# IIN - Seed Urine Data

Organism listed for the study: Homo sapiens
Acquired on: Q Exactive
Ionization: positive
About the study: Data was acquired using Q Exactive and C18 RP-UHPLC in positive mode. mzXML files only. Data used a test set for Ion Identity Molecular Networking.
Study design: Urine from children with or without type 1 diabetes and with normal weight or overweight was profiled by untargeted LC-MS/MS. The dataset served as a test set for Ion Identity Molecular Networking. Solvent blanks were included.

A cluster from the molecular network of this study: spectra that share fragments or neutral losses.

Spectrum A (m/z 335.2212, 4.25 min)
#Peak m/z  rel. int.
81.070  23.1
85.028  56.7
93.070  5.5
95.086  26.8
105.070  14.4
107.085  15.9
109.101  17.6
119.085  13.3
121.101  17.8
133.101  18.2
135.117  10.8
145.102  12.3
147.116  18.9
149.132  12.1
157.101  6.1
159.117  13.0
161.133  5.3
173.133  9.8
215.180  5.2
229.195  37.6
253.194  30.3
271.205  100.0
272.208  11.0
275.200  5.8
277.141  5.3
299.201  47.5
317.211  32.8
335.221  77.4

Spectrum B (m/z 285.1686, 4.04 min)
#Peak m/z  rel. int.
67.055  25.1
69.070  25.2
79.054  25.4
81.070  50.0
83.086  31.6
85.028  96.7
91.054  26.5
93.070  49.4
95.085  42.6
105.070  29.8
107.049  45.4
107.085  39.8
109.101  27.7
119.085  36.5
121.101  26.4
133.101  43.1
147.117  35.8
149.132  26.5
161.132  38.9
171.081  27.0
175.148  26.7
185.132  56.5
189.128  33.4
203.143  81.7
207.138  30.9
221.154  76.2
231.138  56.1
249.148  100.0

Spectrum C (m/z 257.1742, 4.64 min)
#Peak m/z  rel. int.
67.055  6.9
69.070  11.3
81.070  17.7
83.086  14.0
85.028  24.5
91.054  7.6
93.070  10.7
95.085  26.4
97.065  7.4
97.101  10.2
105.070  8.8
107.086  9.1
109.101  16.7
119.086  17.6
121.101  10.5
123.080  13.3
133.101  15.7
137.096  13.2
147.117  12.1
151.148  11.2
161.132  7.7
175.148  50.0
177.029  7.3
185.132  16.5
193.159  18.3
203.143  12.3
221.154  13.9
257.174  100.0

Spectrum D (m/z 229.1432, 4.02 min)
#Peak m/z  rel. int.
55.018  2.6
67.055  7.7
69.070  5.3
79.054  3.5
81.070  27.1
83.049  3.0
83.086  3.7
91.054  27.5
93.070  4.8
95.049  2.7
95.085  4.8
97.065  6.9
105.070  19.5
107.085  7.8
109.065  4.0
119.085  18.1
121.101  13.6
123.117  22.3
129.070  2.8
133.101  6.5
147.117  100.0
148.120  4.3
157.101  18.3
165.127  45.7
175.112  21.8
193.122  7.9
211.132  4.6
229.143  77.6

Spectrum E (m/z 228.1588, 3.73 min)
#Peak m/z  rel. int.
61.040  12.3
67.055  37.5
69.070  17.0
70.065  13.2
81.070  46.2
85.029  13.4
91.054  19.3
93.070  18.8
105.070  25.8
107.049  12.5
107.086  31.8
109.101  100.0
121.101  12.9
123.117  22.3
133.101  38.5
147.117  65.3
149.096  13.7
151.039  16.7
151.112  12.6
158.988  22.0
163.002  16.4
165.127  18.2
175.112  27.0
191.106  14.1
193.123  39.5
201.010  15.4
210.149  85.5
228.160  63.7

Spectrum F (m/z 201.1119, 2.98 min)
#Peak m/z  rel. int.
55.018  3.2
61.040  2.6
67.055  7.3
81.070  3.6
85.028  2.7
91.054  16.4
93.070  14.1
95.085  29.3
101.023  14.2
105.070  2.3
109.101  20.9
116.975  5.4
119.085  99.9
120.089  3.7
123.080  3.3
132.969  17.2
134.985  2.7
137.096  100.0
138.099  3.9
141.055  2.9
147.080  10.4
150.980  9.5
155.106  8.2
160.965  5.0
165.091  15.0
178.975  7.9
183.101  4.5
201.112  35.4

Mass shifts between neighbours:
C - D: 28.031 (+C2H4)
D - F: 28.031 (+C2H4)
D - E: 0.984 (+O -HN)
B - C: 27.994 (+CO)
A - C: 78.047 (+C6H6)

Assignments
D: Lipid FA 12:2;O2 (C12H20O4, [M+H]+), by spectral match. Belongs to fatty acid.
C: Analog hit: Dodecanedioic acid | O=C(O)CCCCCCCCCCC(=O)O | [M+H]+ | delta +26.0157 | +C2H2. Ion C14H25O4+, neutral C14H24O4. Most simply C2H2 more (two carbons and a double bond), position undetermined. The scaffold is a hypothesis.
F: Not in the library, but it fragments like Hydroxysebacic acid (O=C(O)CCCCCCC(O)CC(=O)O) offset by -18.0106 = -H2O. That gives C10H17O4+. The scaffold is a hypothesis.
E: The ion is C12H22NO3+.
B: Tentative composition C15H25O5+. (p = 0.78)
A: C20H31O4+; most likely C20H30O4 as [M+H]+. No structure assigned.
